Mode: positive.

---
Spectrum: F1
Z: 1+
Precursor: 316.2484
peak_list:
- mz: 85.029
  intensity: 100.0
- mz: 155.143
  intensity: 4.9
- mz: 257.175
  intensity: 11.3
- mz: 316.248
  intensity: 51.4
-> acylcarnitine; CAR 10:0; C17H33NO4; [M+H]+. Eluted at 8.1 min.

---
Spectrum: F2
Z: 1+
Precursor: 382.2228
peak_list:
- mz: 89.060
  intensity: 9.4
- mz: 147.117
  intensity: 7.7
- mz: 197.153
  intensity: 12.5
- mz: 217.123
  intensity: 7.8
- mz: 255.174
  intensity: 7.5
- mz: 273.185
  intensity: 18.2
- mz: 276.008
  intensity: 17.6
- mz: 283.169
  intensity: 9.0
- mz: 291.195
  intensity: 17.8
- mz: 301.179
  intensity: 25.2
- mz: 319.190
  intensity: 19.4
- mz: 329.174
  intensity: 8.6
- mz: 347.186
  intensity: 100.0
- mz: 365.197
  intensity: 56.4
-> Likely formula C20H28O6 ([M+NH4]+, ion C20H32NO6+). (p = 0.97). Eluted at 8.1 min.

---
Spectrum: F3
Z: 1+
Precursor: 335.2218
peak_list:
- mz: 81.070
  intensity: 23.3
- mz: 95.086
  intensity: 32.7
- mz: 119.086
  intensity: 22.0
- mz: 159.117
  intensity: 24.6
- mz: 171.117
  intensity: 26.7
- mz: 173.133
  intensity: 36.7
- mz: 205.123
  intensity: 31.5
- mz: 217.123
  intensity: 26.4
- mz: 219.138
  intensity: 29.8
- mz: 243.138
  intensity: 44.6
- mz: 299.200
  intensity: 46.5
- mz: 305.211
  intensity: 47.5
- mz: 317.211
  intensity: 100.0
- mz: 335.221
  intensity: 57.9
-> The ion is C20H31O4+. (p = 1.00). Eluted at 8.1 min.

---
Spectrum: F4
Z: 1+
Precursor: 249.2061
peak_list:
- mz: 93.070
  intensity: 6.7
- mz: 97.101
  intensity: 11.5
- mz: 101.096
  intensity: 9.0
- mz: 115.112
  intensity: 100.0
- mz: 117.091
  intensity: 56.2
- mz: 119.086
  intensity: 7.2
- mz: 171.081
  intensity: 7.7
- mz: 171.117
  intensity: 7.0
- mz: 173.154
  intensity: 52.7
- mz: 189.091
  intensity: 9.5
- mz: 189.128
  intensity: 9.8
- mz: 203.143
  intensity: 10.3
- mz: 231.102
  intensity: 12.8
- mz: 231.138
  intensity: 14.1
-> Likely formula C13H28O4 ([M+H]+, ion C13H29O4+). (p = 0.99). Eluted at 8.1 min.

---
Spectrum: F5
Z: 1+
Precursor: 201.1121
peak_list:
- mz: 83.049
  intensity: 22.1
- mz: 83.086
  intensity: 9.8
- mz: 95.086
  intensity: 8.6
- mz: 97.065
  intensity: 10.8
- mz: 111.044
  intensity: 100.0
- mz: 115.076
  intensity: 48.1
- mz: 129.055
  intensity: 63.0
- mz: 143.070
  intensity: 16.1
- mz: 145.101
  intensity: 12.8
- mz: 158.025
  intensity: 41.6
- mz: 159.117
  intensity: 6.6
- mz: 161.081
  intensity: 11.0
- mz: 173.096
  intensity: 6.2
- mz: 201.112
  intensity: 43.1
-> The ion is C10H17O4+. (p = 0.96). Eluted at 8.1 min.

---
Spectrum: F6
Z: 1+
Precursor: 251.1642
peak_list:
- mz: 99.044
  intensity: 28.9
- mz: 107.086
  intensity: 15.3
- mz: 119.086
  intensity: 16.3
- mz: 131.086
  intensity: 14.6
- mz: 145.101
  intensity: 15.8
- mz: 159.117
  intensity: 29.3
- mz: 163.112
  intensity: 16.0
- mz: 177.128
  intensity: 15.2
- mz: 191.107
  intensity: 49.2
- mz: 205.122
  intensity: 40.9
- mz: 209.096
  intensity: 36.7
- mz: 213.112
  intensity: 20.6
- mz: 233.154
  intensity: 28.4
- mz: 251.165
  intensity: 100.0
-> The ion is C15H23O3+. (p = 1.00). Eluted at 8.1 min.

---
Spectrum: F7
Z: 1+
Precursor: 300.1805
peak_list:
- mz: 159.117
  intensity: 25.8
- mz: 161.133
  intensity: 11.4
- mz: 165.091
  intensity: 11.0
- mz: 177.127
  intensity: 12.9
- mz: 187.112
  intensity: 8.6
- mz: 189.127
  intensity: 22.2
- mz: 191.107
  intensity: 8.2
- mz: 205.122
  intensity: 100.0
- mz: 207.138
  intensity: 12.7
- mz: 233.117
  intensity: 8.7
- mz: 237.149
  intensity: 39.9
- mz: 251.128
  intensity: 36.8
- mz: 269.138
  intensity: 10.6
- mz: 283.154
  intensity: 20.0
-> Likely formula C15H22O5 ([M+NH4]+, ion C15H26NO5+). (p = 0.99). Eluted at 8.2 min.

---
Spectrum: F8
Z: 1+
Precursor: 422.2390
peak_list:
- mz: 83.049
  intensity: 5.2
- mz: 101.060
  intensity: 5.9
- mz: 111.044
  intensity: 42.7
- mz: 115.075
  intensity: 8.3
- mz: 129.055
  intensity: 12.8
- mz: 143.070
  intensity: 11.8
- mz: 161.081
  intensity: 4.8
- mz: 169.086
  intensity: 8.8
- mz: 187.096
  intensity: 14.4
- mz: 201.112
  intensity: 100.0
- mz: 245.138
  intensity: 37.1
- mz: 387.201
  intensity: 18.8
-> Likely formula C19H32O9 ([M+NH4]+, ion C19H36NO9+). (p = 0.98). Eluted at 8.2 min.

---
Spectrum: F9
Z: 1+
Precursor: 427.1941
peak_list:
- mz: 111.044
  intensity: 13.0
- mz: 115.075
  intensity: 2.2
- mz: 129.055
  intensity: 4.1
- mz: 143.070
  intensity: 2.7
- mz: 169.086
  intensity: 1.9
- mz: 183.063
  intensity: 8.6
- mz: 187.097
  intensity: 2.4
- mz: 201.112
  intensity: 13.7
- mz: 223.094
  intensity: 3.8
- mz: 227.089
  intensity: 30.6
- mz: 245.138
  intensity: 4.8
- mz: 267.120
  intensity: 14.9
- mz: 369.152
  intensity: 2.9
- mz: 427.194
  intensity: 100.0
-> Likely formula C19H32O9 ([M+Na]+, ion C19H32NaO9+). (p = 0.97). Eluted at 8.2 min.

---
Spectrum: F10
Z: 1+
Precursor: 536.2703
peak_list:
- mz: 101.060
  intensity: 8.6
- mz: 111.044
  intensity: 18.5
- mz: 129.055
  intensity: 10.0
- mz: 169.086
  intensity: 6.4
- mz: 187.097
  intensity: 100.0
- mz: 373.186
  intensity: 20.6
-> Likely formula C24H38O12 ([M+NH4]+, ion C24H42NO12+). Class: Carboxylic acids and derivatives. (p = 0.98). Eluted at 8.2 min.

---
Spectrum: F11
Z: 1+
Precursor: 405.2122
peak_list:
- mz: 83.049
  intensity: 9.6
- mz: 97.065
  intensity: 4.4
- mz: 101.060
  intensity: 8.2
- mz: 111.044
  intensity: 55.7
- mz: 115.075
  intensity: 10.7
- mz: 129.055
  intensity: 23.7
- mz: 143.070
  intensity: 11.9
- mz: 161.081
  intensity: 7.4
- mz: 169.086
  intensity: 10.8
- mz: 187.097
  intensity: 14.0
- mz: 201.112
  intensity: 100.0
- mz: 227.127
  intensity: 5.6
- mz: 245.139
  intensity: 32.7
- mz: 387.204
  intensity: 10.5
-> Likely formula C19H32O9 ([M+H]+, ion C19H33O9+). (p = 0.98). Eluted at 8.2 min.

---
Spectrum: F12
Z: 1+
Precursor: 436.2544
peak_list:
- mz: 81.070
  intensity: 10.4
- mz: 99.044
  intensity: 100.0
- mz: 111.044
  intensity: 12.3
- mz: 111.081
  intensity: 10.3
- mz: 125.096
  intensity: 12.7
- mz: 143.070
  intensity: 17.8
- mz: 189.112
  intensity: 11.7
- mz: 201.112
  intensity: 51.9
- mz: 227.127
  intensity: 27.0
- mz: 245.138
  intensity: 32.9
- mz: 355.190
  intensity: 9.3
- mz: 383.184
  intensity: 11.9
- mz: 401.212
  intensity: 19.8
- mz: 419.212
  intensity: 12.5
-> Likely formula C20H34O9 ([M+NH4]+, ion C20H38NO9+). (p = 0.91). Eluted at 8.2 min.

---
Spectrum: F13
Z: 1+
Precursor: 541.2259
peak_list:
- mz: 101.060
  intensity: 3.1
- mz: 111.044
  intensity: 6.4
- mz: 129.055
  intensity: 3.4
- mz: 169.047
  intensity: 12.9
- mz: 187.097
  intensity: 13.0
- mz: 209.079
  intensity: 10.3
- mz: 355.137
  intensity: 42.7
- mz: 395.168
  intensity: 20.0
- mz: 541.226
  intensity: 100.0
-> Likely formula C24H38O12 ([M+Na]+, ion C24H38NaO12+). (p = 0.99). Eluted at 8.2 min.

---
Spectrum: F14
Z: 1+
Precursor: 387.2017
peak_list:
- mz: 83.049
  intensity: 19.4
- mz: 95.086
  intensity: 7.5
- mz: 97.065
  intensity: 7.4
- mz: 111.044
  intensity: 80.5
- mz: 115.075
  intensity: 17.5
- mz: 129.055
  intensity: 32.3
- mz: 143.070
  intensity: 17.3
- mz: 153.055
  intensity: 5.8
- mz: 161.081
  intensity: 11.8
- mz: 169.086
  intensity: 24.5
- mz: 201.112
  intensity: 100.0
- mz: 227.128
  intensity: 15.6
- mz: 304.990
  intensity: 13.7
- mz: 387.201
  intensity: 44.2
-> The ion is C19H31O8+. (p = 0.96). Eluted at 8.2 min.

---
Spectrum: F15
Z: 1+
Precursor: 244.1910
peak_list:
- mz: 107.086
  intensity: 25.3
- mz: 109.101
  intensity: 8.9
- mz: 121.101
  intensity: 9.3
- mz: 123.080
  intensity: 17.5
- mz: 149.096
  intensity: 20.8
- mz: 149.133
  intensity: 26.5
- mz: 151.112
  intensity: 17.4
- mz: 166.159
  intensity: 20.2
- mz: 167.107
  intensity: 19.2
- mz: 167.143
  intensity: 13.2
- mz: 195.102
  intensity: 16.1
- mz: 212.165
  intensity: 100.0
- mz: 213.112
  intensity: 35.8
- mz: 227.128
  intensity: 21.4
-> The ion is C13H26NO3+. (p = 1.00). Eluted at 8.3 min.

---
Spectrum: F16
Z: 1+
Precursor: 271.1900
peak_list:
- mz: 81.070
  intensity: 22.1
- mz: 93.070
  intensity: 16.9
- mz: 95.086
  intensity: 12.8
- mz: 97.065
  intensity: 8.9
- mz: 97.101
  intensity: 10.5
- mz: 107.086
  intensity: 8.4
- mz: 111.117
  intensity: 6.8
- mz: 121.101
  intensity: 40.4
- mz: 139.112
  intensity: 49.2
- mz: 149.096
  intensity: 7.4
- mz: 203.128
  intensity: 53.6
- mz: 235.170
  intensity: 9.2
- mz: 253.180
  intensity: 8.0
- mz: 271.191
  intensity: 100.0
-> The ion is C15H27O4+. (p = 1.00). Eluted at 8.3 min.

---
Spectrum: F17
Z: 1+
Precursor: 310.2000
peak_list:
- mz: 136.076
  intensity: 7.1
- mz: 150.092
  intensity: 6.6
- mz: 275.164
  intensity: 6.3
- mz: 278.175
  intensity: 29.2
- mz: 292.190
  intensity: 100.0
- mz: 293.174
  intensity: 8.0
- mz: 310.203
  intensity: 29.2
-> The ion is C17H28NO4+. (p = 1.00). Eluted at 8.3 min.

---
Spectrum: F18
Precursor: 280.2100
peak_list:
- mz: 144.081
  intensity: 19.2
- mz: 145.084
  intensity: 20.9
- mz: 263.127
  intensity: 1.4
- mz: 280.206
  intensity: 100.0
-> Unassigned. Eluted at 8.3 min.

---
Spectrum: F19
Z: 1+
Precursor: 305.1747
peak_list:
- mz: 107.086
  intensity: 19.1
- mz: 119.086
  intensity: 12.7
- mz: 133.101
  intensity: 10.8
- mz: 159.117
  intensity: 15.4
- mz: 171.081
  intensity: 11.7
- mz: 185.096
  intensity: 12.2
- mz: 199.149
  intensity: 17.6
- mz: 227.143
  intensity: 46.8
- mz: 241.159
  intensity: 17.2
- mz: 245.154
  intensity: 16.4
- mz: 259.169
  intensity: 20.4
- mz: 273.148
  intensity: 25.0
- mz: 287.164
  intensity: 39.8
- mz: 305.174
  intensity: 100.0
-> Likely formula C18H24O4 ([M+H]+, ion C18H25O4+). (p = 0.81). Eluted at 8.3 min.

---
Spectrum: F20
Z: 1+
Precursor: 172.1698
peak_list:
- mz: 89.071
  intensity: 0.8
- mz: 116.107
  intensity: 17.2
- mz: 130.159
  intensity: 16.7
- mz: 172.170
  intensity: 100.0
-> Likely formula C10H21NO ([M+H]+, ion C10H22NO+). (p = 0.98). Eluted at 8.4 min.
Possible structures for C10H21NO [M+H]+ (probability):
  N,N-Dibutylacetamide, CCCCN(CCCC)C(C)=O, p=0.17
  not listed, p=0.83

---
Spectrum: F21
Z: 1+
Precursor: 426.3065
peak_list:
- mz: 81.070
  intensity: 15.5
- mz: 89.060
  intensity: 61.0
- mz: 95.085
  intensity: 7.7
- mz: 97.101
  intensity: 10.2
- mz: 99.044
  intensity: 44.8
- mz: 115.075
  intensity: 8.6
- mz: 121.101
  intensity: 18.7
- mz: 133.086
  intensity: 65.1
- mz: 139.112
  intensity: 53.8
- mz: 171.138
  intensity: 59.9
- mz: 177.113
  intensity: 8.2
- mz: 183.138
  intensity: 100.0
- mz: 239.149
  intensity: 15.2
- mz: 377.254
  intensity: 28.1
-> Likely formula C20H40O8 ([M+NH4]+, ion C20H44NO8+). (p = 0.98). Eluted at 8.4 min.
Possible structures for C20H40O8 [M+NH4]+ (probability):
  COC(=O)CCCCCCCCOCCOCCOCCOCCOCCO (in silico), p=0.13
  not listed, p=0.87

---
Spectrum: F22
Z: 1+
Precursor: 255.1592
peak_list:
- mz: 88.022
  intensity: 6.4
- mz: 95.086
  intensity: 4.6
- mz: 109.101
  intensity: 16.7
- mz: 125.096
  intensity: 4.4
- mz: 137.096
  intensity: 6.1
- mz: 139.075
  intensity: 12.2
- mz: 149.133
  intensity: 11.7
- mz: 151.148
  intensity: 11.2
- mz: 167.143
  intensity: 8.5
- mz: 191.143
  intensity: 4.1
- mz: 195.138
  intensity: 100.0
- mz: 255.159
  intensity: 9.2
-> The ion is C14H23O4+. (p = 0.99). Eluted at 8.4 min.

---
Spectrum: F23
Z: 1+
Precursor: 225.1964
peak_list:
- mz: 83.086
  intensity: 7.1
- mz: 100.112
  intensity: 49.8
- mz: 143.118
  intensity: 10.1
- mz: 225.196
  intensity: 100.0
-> Best structure, with high confidence: Dicyclohexylurea, O=C(NC1CCCCC1)NC1CCCCC1 (C13H24N2O, [M+H]+). Class: Organic carbonic acids and derivatives. (p = 0.98). Eluted at 8.5 min.
Possible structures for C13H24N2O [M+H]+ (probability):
  Dicyclohexylurea, O=C(NC1CCCCC1)NC1CCCCC1, p=0.98
  not listed, p=0.02

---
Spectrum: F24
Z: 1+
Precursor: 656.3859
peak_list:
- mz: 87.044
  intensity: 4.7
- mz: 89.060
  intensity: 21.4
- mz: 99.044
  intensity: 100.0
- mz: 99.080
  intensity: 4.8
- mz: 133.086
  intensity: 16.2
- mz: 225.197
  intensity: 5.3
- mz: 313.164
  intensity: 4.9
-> Likely formula C30H54O14 ([M+NH4]+, ion C30H58NO14+). (p = 0.98). Eluted at 8.5 min.

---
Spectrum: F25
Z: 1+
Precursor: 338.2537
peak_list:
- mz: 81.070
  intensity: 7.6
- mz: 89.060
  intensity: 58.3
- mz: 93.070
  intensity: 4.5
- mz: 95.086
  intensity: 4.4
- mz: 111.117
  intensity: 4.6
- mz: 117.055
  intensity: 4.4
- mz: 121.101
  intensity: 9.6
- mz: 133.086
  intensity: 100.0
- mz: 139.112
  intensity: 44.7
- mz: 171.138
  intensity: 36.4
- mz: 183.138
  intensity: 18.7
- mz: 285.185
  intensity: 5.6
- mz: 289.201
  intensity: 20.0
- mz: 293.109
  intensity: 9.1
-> Likely formula C16H32O6 ([M+NH4]+, ion C16H36NO6+). Class: Fatty Acyls. (p = 0.98). Eluted at 8.5 min.

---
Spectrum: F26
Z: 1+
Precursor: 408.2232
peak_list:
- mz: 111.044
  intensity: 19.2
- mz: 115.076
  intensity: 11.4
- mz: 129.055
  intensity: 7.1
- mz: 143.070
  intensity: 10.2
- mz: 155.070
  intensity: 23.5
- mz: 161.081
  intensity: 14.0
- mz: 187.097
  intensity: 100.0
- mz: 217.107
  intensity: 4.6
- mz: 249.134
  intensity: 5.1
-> Likely formula C18H30O9 ([M+NH4]+, ion C18H34NO9+). (p = 0.99). Eluted at 8.5 min.
Possible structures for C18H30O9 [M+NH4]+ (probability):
  COC(=O)CCCCC(=O)OCCOCCOC(=O)CCCCC(=O)OC (in silico), p=0.16
  CCCC(C(=O)OC)C(=O)OCCOCCOC(=O)C(CCC)C(=O)OC, p=0.05
  COC(=O)C(C(=O)OCCOCCOC(=O)C(C(=O)OC)C(C)C)C(C)C, p=0.05
  not listed, p=0.74

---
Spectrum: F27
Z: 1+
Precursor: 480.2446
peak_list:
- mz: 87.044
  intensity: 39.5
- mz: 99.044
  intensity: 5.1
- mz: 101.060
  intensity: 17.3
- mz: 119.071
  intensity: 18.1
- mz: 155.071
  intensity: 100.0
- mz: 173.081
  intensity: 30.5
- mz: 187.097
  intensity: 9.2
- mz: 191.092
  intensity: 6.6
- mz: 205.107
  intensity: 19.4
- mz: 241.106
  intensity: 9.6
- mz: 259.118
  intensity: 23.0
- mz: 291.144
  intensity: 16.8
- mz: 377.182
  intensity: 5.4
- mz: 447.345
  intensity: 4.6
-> Likely formula C21H34O11 ([M+NH4]+, ion C21H38NO11+). Class: Carboxylic acids and derivatives. (p = 0.97). Eluted at 8.5 min.
Possible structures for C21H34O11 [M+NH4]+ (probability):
  COC(=O)CC(C)OC(=O)CC(C)OC(=O)CC(C)OC(=O)CC(C)OC(=O)CC(C)O (in silico), p=0.18
  not listed, p=0.82

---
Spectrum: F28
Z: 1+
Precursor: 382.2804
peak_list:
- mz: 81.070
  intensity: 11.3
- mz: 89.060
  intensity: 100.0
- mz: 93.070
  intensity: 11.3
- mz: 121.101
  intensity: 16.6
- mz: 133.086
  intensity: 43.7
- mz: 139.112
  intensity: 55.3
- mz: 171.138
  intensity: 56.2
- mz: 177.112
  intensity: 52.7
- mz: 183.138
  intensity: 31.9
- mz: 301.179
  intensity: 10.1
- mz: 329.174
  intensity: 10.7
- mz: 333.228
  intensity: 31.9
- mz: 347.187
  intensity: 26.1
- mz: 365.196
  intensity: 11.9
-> Likely formula C18H36O7 ([M+NH4]+, ion C18H40NO7+). (p = 0.97). Eluted at 8.6 min.

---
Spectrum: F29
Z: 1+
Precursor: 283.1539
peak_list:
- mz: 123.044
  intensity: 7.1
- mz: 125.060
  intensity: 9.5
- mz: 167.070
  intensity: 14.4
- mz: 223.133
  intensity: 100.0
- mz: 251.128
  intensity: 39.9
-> Likely formula C15H22O5 ([M+H]+, ion C15H23O5+). (p = 0.99). Eluted at 8.6 min.

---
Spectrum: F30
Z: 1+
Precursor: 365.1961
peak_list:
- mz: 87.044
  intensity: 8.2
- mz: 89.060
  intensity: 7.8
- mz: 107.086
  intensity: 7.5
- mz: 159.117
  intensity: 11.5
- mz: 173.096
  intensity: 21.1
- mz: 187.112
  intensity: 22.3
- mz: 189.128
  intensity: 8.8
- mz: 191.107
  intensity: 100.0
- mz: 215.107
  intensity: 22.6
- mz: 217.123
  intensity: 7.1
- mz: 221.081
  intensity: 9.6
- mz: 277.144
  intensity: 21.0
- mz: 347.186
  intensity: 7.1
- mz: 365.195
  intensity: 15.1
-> Likely formula C20H28O6 ([M+H]+, ion C20H29O6+). (p = 0.88). Eluted at 8.6 min.

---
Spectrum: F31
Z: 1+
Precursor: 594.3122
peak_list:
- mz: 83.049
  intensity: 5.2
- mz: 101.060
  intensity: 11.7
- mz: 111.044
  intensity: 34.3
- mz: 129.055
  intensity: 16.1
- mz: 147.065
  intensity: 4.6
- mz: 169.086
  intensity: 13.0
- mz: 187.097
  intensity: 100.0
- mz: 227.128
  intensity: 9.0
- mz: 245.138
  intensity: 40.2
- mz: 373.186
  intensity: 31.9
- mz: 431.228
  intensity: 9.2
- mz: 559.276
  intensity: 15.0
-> Likely formula C27H44O13 ([M+NH4]+, ion C27H48NO13+). (p = 0.98). Eluted at 8.6 min.

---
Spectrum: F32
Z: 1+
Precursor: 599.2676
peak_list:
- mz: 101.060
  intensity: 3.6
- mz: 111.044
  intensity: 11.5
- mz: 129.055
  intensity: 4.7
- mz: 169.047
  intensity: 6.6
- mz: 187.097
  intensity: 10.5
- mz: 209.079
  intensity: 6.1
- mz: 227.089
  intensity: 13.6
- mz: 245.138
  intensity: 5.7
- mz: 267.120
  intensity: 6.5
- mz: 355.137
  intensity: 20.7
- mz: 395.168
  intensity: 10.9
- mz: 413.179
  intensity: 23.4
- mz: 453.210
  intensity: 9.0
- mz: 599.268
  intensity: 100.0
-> Likely formula C27H44O13 ([M+Na]+, ion C27H44NaO13+). Class: Carboxylic acids and derivatives. (p = 0.99). Eluted at 8.6 min.

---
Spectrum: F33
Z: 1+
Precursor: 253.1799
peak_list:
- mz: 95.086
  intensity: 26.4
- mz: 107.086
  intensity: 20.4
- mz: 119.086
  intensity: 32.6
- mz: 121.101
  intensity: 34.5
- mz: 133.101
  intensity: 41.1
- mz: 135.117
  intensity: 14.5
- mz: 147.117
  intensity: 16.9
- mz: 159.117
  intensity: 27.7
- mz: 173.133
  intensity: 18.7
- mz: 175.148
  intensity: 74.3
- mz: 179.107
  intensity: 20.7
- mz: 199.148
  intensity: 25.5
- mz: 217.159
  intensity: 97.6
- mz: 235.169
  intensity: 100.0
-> The ion is C15H25O3+. (p = 1.00). Eluted at 8.7 min.

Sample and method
Source given for the study: environmental samples
MS platform: Q Exactive
Preparation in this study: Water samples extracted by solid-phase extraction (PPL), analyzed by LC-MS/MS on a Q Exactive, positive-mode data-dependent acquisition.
Setting: coral reef, Moorea
Material: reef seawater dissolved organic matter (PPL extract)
Extract: solid-phase extraction (PPL)
Study: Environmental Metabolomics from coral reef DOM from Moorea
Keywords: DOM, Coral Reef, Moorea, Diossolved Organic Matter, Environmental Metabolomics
